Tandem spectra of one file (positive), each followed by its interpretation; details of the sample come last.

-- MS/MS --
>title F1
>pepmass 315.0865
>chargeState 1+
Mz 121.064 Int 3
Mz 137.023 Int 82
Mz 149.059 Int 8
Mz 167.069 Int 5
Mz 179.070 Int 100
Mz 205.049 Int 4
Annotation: Ion C17H15O6+, likely [M+H]+ of C17H14O6; structure open. Estimated probability 0.75. It comes off at 11.5 min.
Peak formulas, by exact mass: 179.070 = C10H11O3+ | 167.069 = C9H11O3+ | 149.059 = C9H9O2+ | 137.023 = C7H5O3+

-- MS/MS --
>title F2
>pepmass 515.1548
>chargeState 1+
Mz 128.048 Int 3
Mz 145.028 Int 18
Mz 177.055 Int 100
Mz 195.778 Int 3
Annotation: The ion is C26H27O11+. Estimated probability 0.92. It comes off at 11.6 min.
Peak formulas, by exact mass: 177.055 = C10H9O3+ | 145.028 = C9H5O2+

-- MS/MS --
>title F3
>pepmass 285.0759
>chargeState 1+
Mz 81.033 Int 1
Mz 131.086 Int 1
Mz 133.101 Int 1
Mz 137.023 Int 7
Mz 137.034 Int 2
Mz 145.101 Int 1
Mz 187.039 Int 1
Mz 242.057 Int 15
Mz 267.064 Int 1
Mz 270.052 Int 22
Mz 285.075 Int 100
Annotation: The ion is C16H13O5+. Estimated probability 1.00. It comes off at 11.6 min.
Peak formulas, by exact mass: 285.075 = precursor | 270.052 = C15H10O5+• | 242.057 = C14H10O4+• | 187.039 = C11H7O3+ (loss of C5H6O2) | 137.023 = C7H5O3+

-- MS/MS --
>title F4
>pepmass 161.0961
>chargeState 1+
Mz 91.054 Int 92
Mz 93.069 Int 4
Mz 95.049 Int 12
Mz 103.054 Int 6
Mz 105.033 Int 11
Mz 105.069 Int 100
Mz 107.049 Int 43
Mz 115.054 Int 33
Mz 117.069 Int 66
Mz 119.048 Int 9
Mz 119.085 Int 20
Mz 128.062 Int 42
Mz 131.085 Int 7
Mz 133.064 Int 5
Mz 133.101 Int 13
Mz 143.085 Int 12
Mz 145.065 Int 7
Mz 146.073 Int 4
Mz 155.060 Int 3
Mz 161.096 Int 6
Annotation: The ion is C11H13O+. Estimated probability 1.00. It comes off at 11.6 min.
Peak formulas, by exact mass: 161.096 = precursor | 145.065 = C10H9O+ (loss of CH4) | 143.085 = C11H11+ (loss of H2O) | 133.101 = C10H13+ (loss of CO) | 133.064 = C9H9O+ (loss of C2H4) | 131.085 = C10H11+ (loss of CH2O) | 128.062 = C10H8+• | 119.085 = C9H11+ (loss of C2H2O) | 119.048 = C8H7O+ (loss of C3H6) | 117.069 = C9H9+ (loss of C2H4O) | 115.054 = C9H7+ (loss of C2H6O) | 107.049 = C7H7O+ (loss of C4H6) | 105.069 = C8H9+ (loss of C3H4O) | 105.033 = C7H5O+ (loss of C4H8) | 103.054 = C8H7+ (loss of C3H6O) | 95.049 = C6H7O+ (loss of C5H6) | 91.054 = C7H7+ (loss of C4H6O)

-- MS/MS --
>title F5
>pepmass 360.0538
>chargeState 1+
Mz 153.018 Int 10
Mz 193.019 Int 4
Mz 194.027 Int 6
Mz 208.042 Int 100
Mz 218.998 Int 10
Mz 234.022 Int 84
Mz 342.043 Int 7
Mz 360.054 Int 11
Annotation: Ion C17H14NO6S+, likely [M+H]+ of C17H13NO6S; structure open. Estimated probability 0.97. It comes off at 11.6 min.
Peak formulas, by exact mass: 360.054 = precursor | 342.043 = C17H12NO5S+ (loss of H2O) | 234.022 = C11H8NO3S+ | 208.042 = C10H10NO2S+ | 194.027 = C9H8NO2S+ | 153.018 = C7H5O4+

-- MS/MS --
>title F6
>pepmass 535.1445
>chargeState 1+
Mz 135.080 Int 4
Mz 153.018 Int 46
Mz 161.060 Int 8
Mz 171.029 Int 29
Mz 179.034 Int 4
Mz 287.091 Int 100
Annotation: The ion is C25H27O13+. Likely class: Flavonoids. Estimated probability 1.00. It comes off at 11.4 min.
Peak formulas, by exact mass: 287.091 = C16H15O5+ | 171.029 = C7H7O5+ | 161.060 = C10H9O2+ | 153.018 = C7H5O4+

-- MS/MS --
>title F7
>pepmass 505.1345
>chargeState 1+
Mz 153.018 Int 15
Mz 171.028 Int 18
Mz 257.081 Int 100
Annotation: The ion is C24H25O12+. Likely class: Flavonoids. Estimated probability 1.00. It comes off at 11.4 min.
Peak formulas, by exact mass: 257.081 = C15H13O4+ | 171.028 = C7H7O5+ | 153.018 = C7H5O4+

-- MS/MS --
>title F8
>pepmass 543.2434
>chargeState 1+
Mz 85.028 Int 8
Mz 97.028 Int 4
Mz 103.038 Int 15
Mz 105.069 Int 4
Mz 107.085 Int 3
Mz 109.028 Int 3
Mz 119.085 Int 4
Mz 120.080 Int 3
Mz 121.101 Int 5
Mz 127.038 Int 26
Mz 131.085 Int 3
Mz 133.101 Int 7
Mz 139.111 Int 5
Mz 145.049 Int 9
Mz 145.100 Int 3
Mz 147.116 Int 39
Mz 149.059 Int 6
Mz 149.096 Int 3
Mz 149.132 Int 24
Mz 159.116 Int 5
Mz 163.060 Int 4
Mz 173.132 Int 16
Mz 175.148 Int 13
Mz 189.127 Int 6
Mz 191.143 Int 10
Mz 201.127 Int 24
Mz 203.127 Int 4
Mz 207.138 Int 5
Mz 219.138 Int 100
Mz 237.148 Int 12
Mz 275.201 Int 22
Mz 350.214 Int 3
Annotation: The ion is C26H39O12+. Estimated probability 0.97. It comes off at 11.6 min.
Peak formulas, by exact mass: 275.201 = C18H27O2+ | 237.148 = C14H21O3+ | 219.138 = C14H19O2+ | 207.138 = C13H19O2+ | 203.127 = C10H19O4+ | 201.127 = C14H17O+ | 191.143 = C13H19O+ | 189.127 = C13H17O+ | 175.148 = C13H19+ | 173.132 = C13H17+ | 159.116 = C12H15+ | 149.132 = C11H17+ | 149.059 = C9H9O2+ | 147.116 = C11H15+ | 145.049 = C6H9O4+ | 139.111 = C9H15O+ | 133.101 = C10H13+ | 127.038 = C6H7O3+ | 121.101 = C9H13+ | 119.085 = C9H11+ | 105.069 = C8H9+ | 103.038 = C4H7O3+ | 85.028 = C4H5O2+

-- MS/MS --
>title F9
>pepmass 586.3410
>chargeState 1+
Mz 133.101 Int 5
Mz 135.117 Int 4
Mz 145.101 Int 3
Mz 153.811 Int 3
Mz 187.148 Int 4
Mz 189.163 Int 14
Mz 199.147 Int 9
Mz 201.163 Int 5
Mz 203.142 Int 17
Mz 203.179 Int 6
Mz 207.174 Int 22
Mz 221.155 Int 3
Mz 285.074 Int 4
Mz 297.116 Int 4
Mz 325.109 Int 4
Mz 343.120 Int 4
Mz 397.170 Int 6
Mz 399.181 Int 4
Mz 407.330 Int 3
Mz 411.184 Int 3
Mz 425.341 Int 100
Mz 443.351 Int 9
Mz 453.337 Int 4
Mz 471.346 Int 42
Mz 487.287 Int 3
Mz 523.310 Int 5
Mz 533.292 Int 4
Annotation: Ion C30H52NO8S+, likely [M+NH4]+ of C30H48O8S; structure open. Likely class: Prenol lipids. Estimated probability 0.98. It comes off at 11.6 min.
Peak formulas, by exact mass: 533.292 = C30H45O6S+ (loss of 2 H2O + NH3) | 443.351 = C29H47O3+ | 425.341 = C29H45O2+ | 207.174 = C14H23O+ | 203.179 = C15H23+ | 203.142 = C14H19O+ | 201.163 = C15H21+ | 199.147 = C15H19+ | 189.163 = C14H21+ | 135.117 = C10H15+ | 133.101 = C10H13+

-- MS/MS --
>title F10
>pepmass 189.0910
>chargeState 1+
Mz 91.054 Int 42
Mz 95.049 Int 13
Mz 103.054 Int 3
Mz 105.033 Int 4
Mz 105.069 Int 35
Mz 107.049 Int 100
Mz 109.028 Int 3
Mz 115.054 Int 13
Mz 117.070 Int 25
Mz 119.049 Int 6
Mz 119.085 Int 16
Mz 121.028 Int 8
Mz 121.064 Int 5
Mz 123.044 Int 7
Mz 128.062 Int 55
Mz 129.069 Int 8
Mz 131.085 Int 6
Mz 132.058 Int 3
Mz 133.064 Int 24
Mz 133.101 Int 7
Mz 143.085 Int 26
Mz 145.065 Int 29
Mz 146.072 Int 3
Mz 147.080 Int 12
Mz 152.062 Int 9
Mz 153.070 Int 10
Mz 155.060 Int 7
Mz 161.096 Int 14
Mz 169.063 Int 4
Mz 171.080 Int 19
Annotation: The ion is C12H13O2+. Estimated probability 1.00. It comes off at 11.4 min.
Peak formulas, by exact mass: 171.080 = C12H11O+ (loss of H2O) | 161.096 = C11H13O+ (loss of CO) | 153.070 = C12H9+ (loss of 2 H2O) | 147.080 = C10H11O+ (loss of C2H2O) | 145.065 = C10H9O+ (loss of C2H4O) | 143.085 = C11H11+ (loss of CH2O2) | 133.101 = C10H13+ (loss of C2O2) | 133.064 = C9H9O+ (loss of C3H4O) | 131.085 = C10H11+ (loss of C2H2O2) | 129.069 = C10H9+ (loss of C2H4O2) | 128.062 = C10H8+• | 123.044 = C7H7O2+ (loss of C5H6) | 121.064 = C8H9O+ (loss of C4H4O) | 121.028 = C7H5O2+ (loss of C5H8) | 119.085 = C9H11+ (loss of C3H2O2) | 119.049 = C8H7O+ (loss of C4H6O) | 117.070 = C9H9+ (loss of C3H4O2) | 115.054 = C9H7+ (loss of C3H6O2) | 107.049 = C7H7O+ (loss of C5H6O) | 105.069 = C8H9+ (loss of C4H4O2) | 95.049 = C6H7O+ (loss of C6H6O) | 91.054 = C7H7+ (loss of C5H6O2)

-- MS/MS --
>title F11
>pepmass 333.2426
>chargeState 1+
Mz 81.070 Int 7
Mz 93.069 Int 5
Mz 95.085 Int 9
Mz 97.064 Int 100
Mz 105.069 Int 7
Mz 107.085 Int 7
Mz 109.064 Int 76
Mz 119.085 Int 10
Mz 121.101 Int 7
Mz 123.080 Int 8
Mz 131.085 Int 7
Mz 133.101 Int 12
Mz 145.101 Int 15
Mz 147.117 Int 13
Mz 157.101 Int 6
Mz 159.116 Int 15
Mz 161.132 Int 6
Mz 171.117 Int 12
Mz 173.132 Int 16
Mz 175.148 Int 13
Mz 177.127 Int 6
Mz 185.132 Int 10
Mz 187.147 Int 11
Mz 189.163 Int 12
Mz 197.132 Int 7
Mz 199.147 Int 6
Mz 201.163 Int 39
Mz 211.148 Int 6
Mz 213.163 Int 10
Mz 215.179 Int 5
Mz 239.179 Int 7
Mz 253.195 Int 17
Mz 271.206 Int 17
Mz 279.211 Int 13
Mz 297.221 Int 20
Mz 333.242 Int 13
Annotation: The ion is C21H33O3+. Likely class: Steroids and steroid derivatives. Estimated probability 1.00. It comes off at 11.6 min.
Peak formulas, by exact mass: 333.242 = precursor | 297.221 = C21H29O+ (loss of 2 H2O) | 279.211 = C21H27+ (loss of 3 H2O) | 271.206 = C19H27O+ (loss of C2H6O2) | 253.195 = C19H25+ (loss of C2H8O3) | 239.179 = C18H23+ (loss of C3H10O3) | 215.179 = C16H23+ | 213.163 = C16H21+ | 201.163 = C15H21+ | 199.147 = C15H19+ | 189.163 = C14H21+ | 187.147 = C14H19+ | 185.132 = C14H17+ | 177.127 = C12H17O+ | 175.148 = C13H19+ | 173.132 = C13H17+ | 171.117 = C13H15+ | 161.132 = C12H17+ | 159.116 = C12H15+ | 157.101 = C12H13+ | 147.117 = C11H15+ | 145.101 = C11H13+ | 133.101 = C10H13+ | 131.085 = C10H11+ | 123.080 = C8H11O+ | 121.101 = C9H13+ | 119.085 = C9H11+ | 109.064 = C7H9O+ | 107.085 = C8H11+ | 105.069 = C8H9+ | 97.064 = C6H9O+ | 95.085 = C7H11+ | 93.069 = C7H9+ | 81.070 = C6H9+

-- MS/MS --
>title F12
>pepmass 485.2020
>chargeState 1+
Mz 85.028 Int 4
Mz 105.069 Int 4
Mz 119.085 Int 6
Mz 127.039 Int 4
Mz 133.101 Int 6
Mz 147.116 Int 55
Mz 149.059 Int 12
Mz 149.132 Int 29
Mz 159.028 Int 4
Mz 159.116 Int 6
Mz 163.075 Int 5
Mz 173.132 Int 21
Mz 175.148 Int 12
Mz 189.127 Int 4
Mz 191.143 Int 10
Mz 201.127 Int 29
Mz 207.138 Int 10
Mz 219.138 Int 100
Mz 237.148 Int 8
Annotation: The ion is C23H33O11+. Estimated probability 0.93. It comes off at 11.7 min.
Peak formulas, by exact mass: 237.148 = C14H21O3+ | 219.138 = C14H19O2+ | 207.138 = C13H19O2+ | 201.127 = C14H17O+ | 191.143 = C13H19O+ | 175.148 = C13H19+ | 173.132 = C13H17+ | 163.075 = C10H11O2+ | 159.116 = C12H15+ | 159.028 = C6H7O5+ | 149.132 = C11H17+ | 149.059 = C9H9O2+ | 147.116 = C11H15+ | 133.101 = C10H13+ | 127.039 = C6H7O3+ | 119.085 = C9H11+

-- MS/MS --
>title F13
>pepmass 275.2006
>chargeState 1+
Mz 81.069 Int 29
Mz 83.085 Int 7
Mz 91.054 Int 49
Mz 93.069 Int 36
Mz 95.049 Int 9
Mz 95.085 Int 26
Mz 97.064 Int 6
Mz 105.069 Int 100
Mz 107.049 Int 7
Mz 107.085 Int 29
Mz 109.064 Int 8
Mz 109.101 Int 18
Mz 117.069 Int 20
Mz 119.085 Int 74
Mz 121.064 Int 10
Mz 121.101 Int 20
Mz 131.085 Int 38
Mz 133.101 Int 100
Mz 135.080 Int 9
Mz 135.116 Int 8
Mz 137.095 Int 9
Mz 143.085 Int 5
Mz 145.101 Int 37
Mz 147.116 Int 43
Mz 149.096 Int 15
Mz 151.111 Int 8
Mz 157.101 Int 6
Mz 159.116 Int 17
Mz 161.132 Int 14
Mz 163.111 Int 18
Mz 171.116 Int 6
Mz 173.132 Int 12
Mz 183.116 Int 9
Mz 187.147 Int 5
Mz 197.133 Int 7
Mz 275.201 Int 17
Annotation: The ion is C18H27O2+. Likely class: Fatty Acyls. Estimated probability 1.00. It comes off at 11.5 min.
Peak formulas, by exact mass: 275.201 = precursor | 197.133 = C15H17+ (loss of C3H10O2) | 187.147 = C14H19+ (loss of C4H8O2) | 173.132 = C13H17+ | 171.116 = C13H15+ | 163.111 = C11H15O+ | 161.132 = C12H17+ | 159.116 = C12H15+ | 157.101 = C12H13+ | 151.111 = C10H15O+ | 149.096 = C10H13O+ | 147.116 = C11H15+ | 145.101 = C11H13+ | 143.085 = C11H11+ | 137.095 = C9H13O+ | 135.116 = C10H15+ | 135.080 = C9H11O+ | 133.101 = C10H13+ | 131.085 = C10H11+ | 121.101 = C9H13+ | 121.064 = C8H9O+ | 119.085 = C9H11+ | 117.069 = C9H9+ | 109.101 = C8H13+ | 109.064 = C7H9O+ | 107.085 = C8H11+ | 107.049 = C7H7O+ | 105.069 = C8H9+ | 97.064 = C6H9O+ | 95.085 = C7H11+ | 95.049 = C6H7O+ | 93.069 = C7H9+ | 91.054 = C7H7+ | 83.085 = C6H11+ | 81.069 = C6H9+

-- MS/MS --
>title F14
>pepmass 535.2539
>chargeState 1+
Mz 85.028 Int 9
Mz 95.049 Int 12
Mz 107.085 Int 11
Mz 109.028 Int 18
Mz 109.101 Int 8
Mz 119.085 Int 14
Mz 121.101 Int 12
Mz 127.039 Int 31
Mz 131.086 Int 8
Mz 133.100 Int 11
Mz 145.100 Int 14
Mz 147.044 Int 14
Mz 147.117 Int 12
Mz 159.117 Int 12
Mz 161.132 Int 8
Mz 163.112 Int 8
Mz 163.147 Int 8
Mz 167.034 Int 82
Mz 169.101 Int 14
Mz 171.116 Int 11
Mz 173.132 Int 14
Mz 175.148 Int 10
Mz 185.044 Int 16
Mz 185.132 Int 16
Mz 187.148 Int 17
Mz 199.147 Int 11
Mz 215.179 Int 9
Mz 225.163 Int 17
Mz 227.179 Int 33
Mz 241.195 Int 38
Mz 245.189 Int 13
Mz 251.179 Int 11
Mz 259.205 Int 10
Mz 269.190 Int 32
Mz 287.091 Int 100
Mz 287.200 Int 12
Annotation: The ion is C28H39O10+. Estimated probability 0.91. It comes off at 11.5 min.
Peak formulas, by exact mass: 287.200 = C19H27O2+ | 287.091 = C16H15O5+ | 269.190 = C19H25O+ | 259.205 = C18H27O+ | 251.179 = C19H23+ | 245.189 = C17H25O+ | 241.195 = C18H25+ | 227.179 = C17H23+ | 225.163 = C17H21+ | 215.179 = C16H23+ | 199.147 = C15H19+ | 187.148 = C14H19+ | 185.132 = C14H17+ | 185.044 = C8H9O5+ | 175.148 = C13H19+ | 173.132 = C13H17+ | 171.116 = C13H15+ | 169.101 = C13H13+ | 167.034 = C8H7O4+ | 163.147 = C12H19+ | 161.132 = C12H17+ | 159.117 = C12H15+ | 147.117 = C11H15+ | 147.044 = C9H7O2+ | 145.100 = C11H13+ | 133.100 = C10H13+ | 131.086 = C10H11+ | 127.039 = C6H7O3+ | 121.101 = C9H13+ | 119.085 = C9H11+ | 109.101 = C8H13+ | 109.028 = C6H5O2+ | 107.085 = C8H11+ | 95.049 = C6H7O+ | 85.028 = C4H5O2+

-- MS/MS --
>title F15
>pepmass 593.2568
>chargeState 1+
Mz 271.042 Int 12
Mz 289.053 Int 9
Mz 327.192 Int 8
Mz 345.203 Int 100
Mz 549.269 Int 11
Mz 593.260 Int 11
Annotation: Ion C28H42NaO12+, likely [M+Na]+ of C28H42O12; structure open. Estimated probability 0.98. It comes off at 11.5 min.
Peak formulas, by exact mass: 593.260 = precursor | 345.203 = C19H30NaO4+ | 327.192 = C19H28NaO3+ | 271.042 = C9H12NaO8+

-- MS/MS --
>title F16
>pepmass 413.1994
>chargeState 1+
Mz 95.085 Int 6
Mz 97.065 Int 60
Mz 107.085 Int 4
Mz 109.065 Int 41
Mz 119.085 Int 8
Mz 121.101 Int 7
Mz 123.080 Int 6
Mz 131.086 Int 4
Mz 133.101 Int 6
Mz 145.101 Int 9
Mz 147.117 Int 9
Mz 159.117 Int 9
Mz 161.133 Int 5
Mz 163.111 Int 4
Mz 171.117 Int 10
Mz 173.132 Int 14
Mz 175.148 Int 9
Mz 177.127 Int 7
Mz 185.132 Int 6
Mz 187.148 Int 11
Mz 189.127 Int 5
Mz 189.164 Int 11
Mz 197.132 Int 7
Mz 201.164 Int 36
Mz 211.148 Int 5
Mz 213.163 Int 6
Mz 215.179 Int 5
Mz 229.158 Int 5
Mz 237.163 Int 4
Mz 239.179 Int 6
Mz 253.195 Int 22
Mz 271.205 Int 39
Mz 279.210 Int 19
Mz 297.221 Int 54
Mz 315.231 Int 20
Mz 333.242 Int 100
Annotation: Ion C21H33O6S+, likely [M+H]+ of C21H32O6S; structure open. Likely class: Steroids and steroid derivatives. Estimated probability 0.99. It comes off at 11.6 min.
Peak formulas, by exact mass: 333.242 = C21H33O3+ (loss of SO3) | 315.231 = C21H31O2+ (loss of H2O4S) | 271.205 = C19H27O+ | 253.195 = C19H25+ | 239.179 = C18H23+ | 237.163 = C18H21+ | 229.158 = C16H21O+ | 215.179 = C16H23+ | 213.163 = C16H21+ | 211.148 = C16H19+ | 201.164 = C15H21+ | 197.132 = C15H17+ | 189.164 = C14H21+ | 189.127 = C13H17O+ | 187.148 = C14H19+ | 185.132 = C14H17+ | 177.127 = C12H17O+ | 175.148 = C13H19+ | 173.132 = C13H17+ | 171.117 = C13H15+ | 163.111 = C11H15O+ | 161.133 = C12H17+ | 159.117 = C12H15+ | 147.117 = C11H15+ | 145.101 = C11H13+ | 133.101 = C10H13+ | 131.086 = C10H11+ | 123.080 = C8H11O+ | 121.101 = C9H13+ | 119.085 = C9H11+ | 109.065 = C7H9O+ | 107.085 = C8H11+ | 97.065 = C6H9O+ | 95.085 = C7H11+

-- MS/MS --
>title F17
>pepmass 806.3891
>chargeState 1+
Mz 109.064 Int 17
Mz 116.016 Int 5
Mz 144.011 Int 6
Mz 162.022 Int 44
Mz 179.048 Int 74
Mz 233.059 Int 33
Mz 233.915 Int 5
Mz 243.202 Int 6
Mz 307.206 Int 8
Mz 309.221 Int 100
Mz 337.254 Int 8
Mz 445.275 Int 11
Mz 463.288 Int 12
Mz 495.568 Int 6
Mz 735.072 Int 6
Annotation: Unknown. It comes off at 11.5 min.

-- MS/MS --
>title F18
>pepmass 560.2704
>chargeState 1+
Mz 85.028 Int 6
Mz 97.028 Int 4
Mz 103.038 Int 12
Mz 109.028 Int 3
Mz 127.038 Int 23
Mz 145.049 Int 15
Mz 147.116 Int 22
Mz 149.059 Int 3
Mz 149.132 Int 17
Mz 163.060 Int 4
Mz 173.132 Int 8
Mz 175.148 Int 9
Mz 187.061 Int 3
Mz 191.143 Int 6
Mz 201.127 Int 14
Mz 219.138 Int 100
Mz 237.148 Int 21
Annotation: Ion C26H42NO12+, likely [M+NH4]+ of C26H38O12; structure open. Estimated probability 0.87. It comes off at 11.6 min.
Peak formulas, by exact mass: 237.148 = C14H21O3+ | 219.138 = C14H19O2+ | 201.127 = C14H17O+ | 191.143 = C13H19O+ | 175.148 = C13H19+ | 173.132 = C13H17+ | 163.060 = C6H11O5+ | 149.132 = C11H17+ | 147.116 = C11H15+ | 145.049 = C6H9O4+ | 127.038 = C6H7O3+ | 103.038 = C4H7O3+ | 85.028 = C4H5O2+

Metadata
Source: Sorghum bicolor
Mass spectrometer: Orbitrap Fusion
Study design: Sorghum root metabolomics in response to colonization by arbuscular mycorrhizal fungi. Two sorghum accessions were inoculated with different mycorrhizal species or a mixture, and compared with non-inoculated roots.
Preparation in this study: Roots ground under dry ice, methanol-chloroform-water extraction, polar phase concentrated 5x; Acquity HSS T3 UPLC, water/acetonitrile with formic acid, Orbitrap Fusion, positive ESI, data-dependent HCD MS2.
Material: root
Method: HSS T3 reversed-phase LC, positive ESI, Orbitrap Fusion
Strain: accession PI29
Study: Sorghum Root Metabolomics
Tags: Sorghum, root, plant
